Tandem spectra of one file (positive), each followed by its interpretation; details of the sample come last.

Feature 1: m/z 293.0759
Large, > 33 %: 265.081 [C12H13N2O5+ loss of CO] 293.076 [C13H13N2O6+ precursor]
Medium, 8–33 %: 135.055 [C7H7N2O+] 219.076 [C11H11N2O3+ loss of C2H2O3] 85.028 [C4H5O2+] 173.071 [C10H9N2O+] 187.050 [C10H7N2O2+]
Small, ≤ 8 %: 247.071 [C12H11N2O4+ loss of CH2O2] 149.012 201.066 [C11H9N2O2+ loss of C2H4O4] 169.033 204.065 178.038 207.065 113.023 131.001 86.096 84.044
Result: Composition C13H13N2O6+; not identified further. Confidence 0.99. Elutes at 2.5 min.

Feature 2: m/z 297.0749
Large, > 33 %: 279.065 [C17H11O4+ loss of H2O] 297.075 [C17H13O5+ precursor]
Medium, 8–33 %: 269.080 [C16H13O4+ loss of CO] 251.070 [C16H11O3+ loss of CH2O2]
Small, ≤ 8 %: 227.070 [C14H11O3+ loss of C3H2O2] 250.107 114.056 223.076 86.097
Result: Composition C17H13O5+; not identified further. Confidence 0.99. Elutes at 2.5 min.

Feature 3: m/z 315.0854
Large, > 33 %: 269.081 [C16H13O4+ loss of CH2O2] 133.032
Medium, 8–33 %: 251.070 [C16H11O3+ loss of CH2O2 + H2O] 297.077 [C17H13O5+ loss of H2O] 227.070 [C14H11O3+ loss of C3H4O3] 123.044 [C7H7O2+]
Small, ≤ 8 %: 86.096 87.026 134.035 297.111 84.081 61.011 101.060 182.081 72.081 70.065 161.059 160.052
Result: Composition C17H15O6+; not identified further. Confidence 0.94. Elutes at 2.5 min.

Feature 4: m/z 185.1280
Large, > 33 %: 126.091 [C7H12NO+ loss of C2H5NO]
Medium, 8–33 %: 125.107 [C7H13N2+ loss of C2H4O2] 185.128 [C9H17N2O2+ precursor] 143.118 [C7H15N2O+ loss of C2H2O]
Small, ≤ 8 %: 100.076 [C5H10NO+ loss of C4H7NO] 98.060 167.118 143.920
Result: Composition C9H17N2O2+; not identified further. Confidence 1.00. Elutes at 2.5 min.

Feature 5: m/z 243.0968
Large, > 33 %: 171.076 [C7H11N2O3+ loss of C3H4O2] 102.091 [C5H12NO+]
Medium, 8–33 %: 225.087 [C10H13N2O4+ loss of H2O] 153.066 [C7H9N2O2+ loss of C3H6O3] 123.117 [C9H15+]
Small, ≤ 8 %: 62.060 [C2H8NO+] 81.070 [C6H9+] 129.102 86.097 128.107 224.092 142.050 179.070 103.095 70.065 101.059 197.128 225.109
Result: Composition C10H15N2O5+; not identified further. Confidence 0.94. Elutes at 2.5 min.

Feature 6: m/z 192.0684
Large, > 33 %: 132.048 [C5H10NOS+ loss of C2H4O2] 86.060 [C4H8NO+] 133.032 [C5H9O2S+ loss of C2H5NO]
Medium, 8–33 %: 105.000 [C3H5O2S+ loss of C4H9NO] 55.018 [C3H3O+] 174.058 [C7H12NO2S+ loss of H2O] 105.963
Small, ≤ 8 %: 107.960 102.037 [C4H8NS+ loss of C3H6O3] 128.019 115.021 [C5H7OS+ loss of C2H7NO2] 133.065 114.037 164.985 149.952 151.950 192.065 120.048
Result: Composition C7H14NO3S+; not identified further. Confidence 0.99. Elutes at 2.5 min.

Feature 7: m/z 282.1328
Large, > 33 %: 118.086 [C5H12NO2+] 165.055 [C9H9O3+]
Medium, 8–33 %: 101.060 [C5H9O2+] 282.133 [C14H20NO5+ precursor] 100.076 [C5H10NO+]
Small, ≤ 8 %: 55.054 145.086 56.050 264.122 137.060
Result: Ion formula probably C14H20NO5+. Confidence 0.64. Elutes at 2.5 min.

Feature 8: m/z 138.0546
Large, > 33 %: 138.055 [C7H8NO2+ precursor]
Medium, 8–33 %: 94.065 [C6H8N+ loss of CO2] 56.965
Small, ≤ 8 %: 120.045 [C7H6NO+ loss of H2O] 95.049 [C6H7O+ loss of HNCO] 128.951 93.057 [C6H7N+•] 67.054 [C5H7+ loss of C2HNO2] 53.039 [C4H5+ loss of C3H3NO2] 55.935 110.060 [C6H8NO+ loss of CO] 65.039 [C5H5+ loss of C2H3NO2] 108.044 [C6H6NO+ loss of CH2O] 97.991 88.968 113.964
Result: Composition C7H8NO2+; not identified further. Confidence 1.00. Elutes at 2.5 min.

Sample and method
Organism: Gorilla gorilla
MS platform: Q Exactive
Study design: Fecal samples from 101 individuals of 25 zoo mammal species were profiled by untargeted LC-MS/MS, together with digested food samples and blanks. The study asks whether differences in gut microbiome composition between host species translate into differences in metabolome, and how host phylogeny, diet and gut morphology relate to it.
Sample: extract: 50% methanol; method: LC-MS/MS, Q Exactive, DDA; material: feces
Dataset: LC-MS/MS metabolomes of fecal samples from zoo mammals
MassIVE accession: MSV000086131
